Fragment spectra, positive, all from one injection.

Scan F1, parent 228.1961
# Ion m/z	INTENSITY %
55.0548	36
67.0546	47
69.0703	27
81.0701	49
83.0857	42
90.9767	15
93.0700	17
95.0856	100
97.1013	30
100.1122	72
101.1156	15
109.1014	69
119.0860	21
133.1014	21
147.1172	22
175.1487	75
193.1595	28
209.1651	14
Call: The ion is C13H26NO2+. RT = 4.6 min.
Peaks:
- m/z 55.0548 C4H7+
- m/z 67.0546 C5H7+
- m/z 69.0703 C5H9+
- m/z 81.0701 C6H9+
- m/z 83.0857 C6H11+
- m/z 93.0700 C7H9+
- m/z 95.0856 C7H11+
- m/z 97.1013 C7H13+
- m/z 100.1122 C6H14N+
- m/z 109.1014 C8H13+
- m/z 119.0860 C9H11+
- m/z 133.1014 C10H13+ loss of C3H13NO2
- m/z 147.1172 C11H15+ loss of C2H11NO2
- m/z 175.1487 C13H19+ loss of 2 H2O + NH3
- m/z 193.1595 C13H21O+ loss of H2O + NH3

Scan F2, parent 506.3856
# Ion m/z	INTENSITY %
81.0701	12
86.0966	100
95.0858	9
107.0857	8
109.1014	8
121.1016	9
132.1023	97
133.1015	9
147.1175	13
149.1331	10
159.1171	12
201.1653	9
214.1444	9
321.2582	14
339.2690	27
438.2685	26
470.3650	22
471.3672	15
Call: C30H52NO5+; most likely C30H51NO5 as [M+H]+. No structure assigned. RT = 4.6 min.
Peaks:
- m/z 81.0701 C6H9+
- m/z 86.0966 C5H12N+
- m/z 95.0858 C7H11+
- m/z 107.0857 C8H11+
- m/z 109.1014 C8H13+
- m/z 121.1016 C9H13+
- m/z 132.1023 C6H14NO2+
- m/z 133.1015 C10H13+
- m/z 147.1175 C11H15+
- m/z 149.1331 C11H17+
- m/z 159.1171 C12H15+
- m/z 214.1444 C11H20NO3+
- m/z 470.3650 C30H48NO3+ loss of 2 H2O

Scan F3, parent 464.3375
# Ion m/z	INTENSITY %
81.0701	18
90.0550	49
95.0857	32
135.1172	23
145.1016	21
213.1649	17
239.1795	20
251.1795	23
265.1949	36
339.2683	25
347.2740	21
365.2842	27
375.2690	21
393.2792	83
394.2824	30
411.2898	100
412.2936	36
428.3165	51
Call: The ion is C27H46NO5+. RT = 4.6 min.
Peaks:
- m/z 81.0701 C6H9+
- m/z 95.0857 C7H11+
- m/z 135.1172 C10H15+
- m/z 145.1016 C11H13+
- m/z 213.1649 C16H21+
- m/z 239.1795 C18H23+
- m/z 251.1795 C19H23+
- m/z 339.2683 C24H35O+
- m/z 347.2740 C26H35+
- m/z 365.2842 C26H37O+ loss of CH9NO4
- m/z 375.2690 C27H35O+ loss of H11NO4
- m/z 393.2792 C27H37O2+ loss of H9NO3
- m/z 411.2898 C27H39O3+ loss of 2 H2O + NH3
- m/z 428.3165 C27H42NO3+ loss of 2 H2O

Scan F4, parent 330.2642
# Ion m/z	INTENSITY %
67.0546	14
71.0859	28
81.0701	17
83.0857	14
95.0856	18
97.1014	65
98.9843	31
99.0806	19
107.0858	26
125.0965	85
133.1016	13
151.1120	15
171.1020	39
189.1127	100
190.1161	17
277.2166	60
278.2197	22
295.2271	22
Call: C18H36NO4+; most likely C18H32O4 as [M+NH4]+. No structure assigned. Likely class: Fatty Acyls. RT = 4.6 min.
Peaks:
- m/z 67.0546 C5H7+
- m/z 71.0859 C5H11+
- m/z 81.0701 C6H9+
- m/z 83.0857 C6H11+
- m/z 95.0856 C7H11+
- m/z 97.1014 C7H13+
- m/z 99.0806 C6H11O+
- m/z 107.0858 C8H11+
- m/z 125.0965 C8H13O+
- m/z 133.1016 C10H13+
- m/z 151.1120 C10H15O+
- m/z 171.1020 C9H15O3+
- m/z 189.1127 C9H17O4+
- m/z 277.2166 C18H29O2+ loss of 2 H2O + NH3
- m/z 295.2271 C18H31O3+ loss of H2O + NH3

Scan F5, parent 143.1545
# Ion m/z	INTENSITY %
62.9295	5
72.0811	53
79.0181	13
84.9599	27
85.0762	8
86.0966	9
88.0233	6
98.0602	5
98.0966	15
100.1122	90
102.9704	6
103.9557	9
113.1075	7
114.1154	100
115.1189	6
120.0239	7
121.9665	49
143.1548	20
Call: The ion is C8H19N2+. RT = 4.7 min.
Peaks:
- m/z 72.0811 C4H10N+ loss of C4H9N
- m/z 85.0762 C4H9N2+ loss of C4H10
- m/z 86.0966 C5H12N+ loss of C3H7N
- m/z 98.0966 C6H12N+ loss of C2H7N
- m/z 100.1122 C6H14N+ loss of C2H5N
- m/z 113.1075 C6H13N2+ loss of C2H6
- m/z 143.1548 precursor

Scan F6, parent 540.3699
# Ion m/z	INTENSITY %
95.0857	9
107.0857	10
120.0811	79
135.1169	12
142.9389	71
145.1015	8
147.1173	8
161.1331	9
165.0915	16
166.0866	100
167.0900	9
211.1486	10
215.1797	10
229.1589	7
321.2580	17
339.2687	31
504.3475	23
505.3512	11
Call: C33H50NO5+; most likely C33H49NO5 as [M+H]+. No structure assigned. RT = 4.9 min.
Peaks:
- m/z 95.0857 C7H11+
- m/z 107.0857 C8H11+
- m/z 120.0811 C8H10N+
- m/z 135.1169 C10H15+
- m/z 145.1015 C11H13+
- m/z 147.1173 C11H15+
- m/z 161.1331 C12H17+
- m/z 165.0915 C10H13O2+
- m/z 166.0866 C9H12NO2+
- m/z 211.1486 C16H19+
- m/z 215.1797 C16H23+
- m/z 229.1589 C16H21O+
- m/z 321.2580 C24H33+
- m/z 339.2687 C24H35O+
- m/z 504.3475 C33H46NO3+ loss of 2 H2O

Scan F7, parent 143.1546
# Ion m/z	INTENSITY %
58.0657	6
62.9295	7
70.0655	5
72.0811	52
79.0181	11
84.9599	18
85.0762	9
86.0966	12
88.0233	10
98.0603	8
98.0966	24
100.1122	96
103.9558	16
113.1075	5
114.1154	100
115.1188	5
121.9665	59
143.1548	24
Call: The ion is C8H19N2+. RT = 4.9 min.
Peaks:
- m/z 58.0657 C3H8N+ loss of C5H11N
- m/z 70.0655 C4H8N+ loss of C4H11N
- m/z 72.0811 C4H10N+ loss of C4H9N
- m/z 85.0762 C4H9N2+ loss of C4H10
- m/z 86.0966 C5H12N+ loss of C3H7N
- m/z 98.0966 C6H12N+ loss of C2H7N
- m/z 100.1122 C6H14N+ loss of C2H5N
- m/z 113.1075 C6H13N2+ loss of C2H6
- m/z 143.1548 precursor

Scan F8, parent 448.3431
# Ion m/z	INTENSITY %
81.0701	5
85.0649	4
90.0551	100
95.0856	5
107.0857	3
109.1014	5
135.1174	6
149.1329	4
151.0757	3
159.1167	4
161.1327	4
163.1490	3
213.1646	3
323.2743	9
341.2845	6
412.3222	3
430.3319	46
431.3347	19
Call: Level 3: related to the [M+H]+ ion of Lithocholyl-proline, CC(CCC(=O)N1CCCC1C(=O)O)C1CCC2C3CCC4CC(O)CCC4(C)C3CCC12C, with -C2H2 (-26.0157 Da). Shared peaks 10, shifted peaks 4. Formula C27H45NO4, [M+H]+. The scaffold is a hypothesis. RT = 5.1 min.
Peaks:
- m/z 81.0701 C6H9+
- m/z 90.0551 C3H8NO2+
- m/z 95.0856 C7H11+
- m/z 107.0857 C8H11+
- m/z 109.1014 C8H13+
- m/z 135.1174 C10H15+
- m/z 149.1329 C11H17+
- m/z 159.1167 C12H15+
- m/z 161.1327 C12H17+
- m/z 163.1490 C12H19+
- m/z 213.1646 C16H21+
- m/z 323.2743 C24H35+
- m/z 341.2845 C24H37O+
- m/z 430.3319 C27H44NO3+ loss of H2O

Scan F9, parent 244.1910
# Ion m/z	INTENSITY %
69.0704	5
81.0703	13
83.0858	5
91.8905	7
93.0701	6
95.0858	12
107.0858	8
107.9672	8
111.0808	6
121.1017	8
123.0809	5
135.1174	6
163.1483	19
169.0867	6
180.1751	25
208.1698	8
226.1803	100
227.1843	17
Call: C13H26NO3+; most likely C13H25NO3 as [M+H]+. No structure assigned. RT = 5.1 min.
Candidates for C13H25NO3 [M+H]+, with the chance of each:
- 13-amino-13-oxotridecanoic acid, NC(=O)CCCCCCCCCCCC(=O)O (in silico) 21%
- other 79%
Peaks:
- m/z 69.0704 C5H9+
- m/z 81.0703 C6H9+
- m/z 83.0858 C6H11+
- m/z 93.0701 C7H9+
- m/z 95.0858 C7H11+
- m/z 107.0858 C8H11+
- m/z 111.0808 C7H11O+
- m/z 121.1017 C9H13+
- m/z 123.0809 C8H11O+
- m/z 135.1174 C10H15+
- m/z 163.1483 C12H19+ loss of CH7NO3
- m/z 180.1751 C12H22N+ loss of CH2O2 + H2O
- m/z 208.1698 C13H22NO+ loss of 2 H2O
- m/z 226.1803 C13H24NO2+ loss of H2O

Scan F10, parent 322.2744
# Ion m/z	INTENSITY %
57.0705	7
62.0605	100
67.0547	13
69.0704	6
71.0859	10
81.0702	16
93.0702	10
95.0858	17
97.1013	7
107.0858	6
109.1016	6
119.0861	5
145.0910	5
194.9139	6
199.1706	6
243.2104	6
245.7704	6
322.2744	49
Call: Fragments are those of a N-acylethanolamine. Mass fits NAE 18:3, C20H35NO2, as [M+H]+. RT = 5.1 min.
Peaks:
- m/z 57.0705 C4H9+
- m/z 62.0605 C2H8NO+
- m/z 67.0547 C5H7+
- m/z 69.0704 C5H9+
- m/z 71.0859 C5H11+
- m/z 81.0702 C6H9+
- m/z 93.0702 C7H9+
- m/z 95.0858 C7H11+
- m/z 97.1013 C7H13+
- m/z 107.0858 C8H11+
- m/z 109.1016 C8H13+
- m/z 119.0861 C9H11+
- m/z 199.1706 C12H23O2+
- m/z 243.2104 C18H27+ loss of C2H9NO2
- m/z 322.2744 precursor

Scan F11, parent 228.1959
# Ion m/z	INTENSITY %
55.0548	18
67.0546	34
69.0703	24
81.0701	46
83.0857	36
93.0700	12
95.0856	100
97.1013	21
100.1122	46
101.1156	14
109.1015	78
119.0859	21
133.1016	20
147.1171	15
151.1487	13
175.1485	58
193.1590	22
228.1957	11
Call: The ion is C13H26NO2+. RT = 5.1 min.
Peaks:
- m/z 55.0548 C4H7+
- m/z 67.0546 C5H7+
- m/z 69.0703 C5H9+
- m/z 81.0701 C6H9+
- m/z 83.0857 C6H11+
- m/z 93.0700 C7H9+
- m/z 95.0856 C7H11+
- m/z 97.1013 C7H13+
- m/z 100.1122 C6H14N+
- m/z 109.1015 C8H13+
- m/z 119.0859 C9H11+
- m/z 133.1016 C10H13+ loss of C3H13NO2
- m/z 147.1171 C11H15+ loss of C2H11NO2
- m/z 151.1487 C11H19+ loss of C2H7NO2
- m/z 175.1485 C13H19+ loss of 2 H2O + NH3
- m/z 193.1590 C13H21O+ loss of H2O + NH3
- m/z 228.1957 precursor

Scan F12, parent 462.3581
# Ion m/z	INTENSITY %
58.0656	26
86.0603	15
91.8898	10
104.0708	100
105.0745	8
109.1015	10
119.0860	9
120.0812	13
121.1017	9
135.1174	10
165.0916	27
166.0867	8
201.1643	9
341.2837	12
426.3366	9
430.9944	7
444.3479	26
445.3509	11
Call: The ion is C28H48NO4+. RT = 5.2 min.
Peaks:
- m/z 58.0656 C3H8N+
- m/z 86.0603 C4H8NO+
- m/z 104.0708 C4H10NO2+
- m/z 109.1015 C8H13+
- m/z 119.0860 C9H11+
- m/z 120.0812 C8H10N+
- m/z 121.1017 C9H13+
- m/z 135.1174 C10H15+
- m/z 165.0916 C10H13O2+
- m/z 166.0867 C9H12NO2+
- m/z 201.1643 C15H21+
- m/z 341.2837 C24H37O+
- m/z 426.3366 C28H44NO2+ loss of 2 H2O
- m/z 444.3479 C28H46NO3+ loss of H2O

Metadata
Sample origin: Homo sapiens
Acquired on: Q Exactive
Study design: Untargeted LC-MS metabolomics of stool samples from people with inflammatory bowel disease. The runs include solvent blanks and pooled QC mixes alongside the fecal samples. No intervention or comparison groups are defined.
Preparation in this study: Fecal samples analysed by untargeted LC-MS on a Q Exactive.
Material: feces
Clinical group: inflammatory bowel disease
Title: IBD Stool Samples Metabolomics
Accession: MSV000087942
